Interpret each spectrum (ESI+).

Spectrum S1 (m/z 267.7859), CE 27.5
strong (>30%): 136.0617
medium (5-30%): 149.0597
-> No confident match or formula. tR 16.0 min.

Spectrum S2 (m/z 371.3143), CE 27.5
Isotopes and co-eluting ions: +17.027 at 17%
strong (>30%): 129.0544 [C6H9O3+] 147.0650 [C6H11O4+] 111.0439 [C6H7O2+] 101.0596 [C5H9O2+]
medium (5-30%): 71.0856 [C5H11+] 57.0702 [C4H9+ (*CCCC)]
-> Neutral formula C22H42O4 ([M+H]+); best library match Di(2-ethylhexyl) adipate, SMILES C(CCC(=O)OCC(CC)CCCC)CC(=O)OCC(CC)CCCC. Compound class: Lipids and lipid-like molecules > Fatty Acyls. tR 15.9 min.

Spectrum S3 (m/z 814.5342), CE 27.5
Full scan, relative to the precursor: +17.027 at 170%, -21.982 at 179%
strong (>30%): 184.0731
medium (5-30%): 673.5188 [C45H69O4+] 93.0698 [C7H9+] 81.0698 [C6H9+] 95.0855 [C7H11+] 79.0543 [C6H7+] 86.0964 [C5H12N+] 67.0544 [C5H7+] 107.0852 [C8H11+] 91.0541 [C7H7+]
-> The ion is C47H77NO8P+. Class: Glycerophospholipids. Confidence 0.98. tR 15.9 min.

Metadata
MS platform: Thermo Q Exactive Orbitrap
Method: positive mode
Run type: pooled QC
Sample: material: Heart; treatment: High Fat Diet; genotype: WT; sample source: Heart
Project: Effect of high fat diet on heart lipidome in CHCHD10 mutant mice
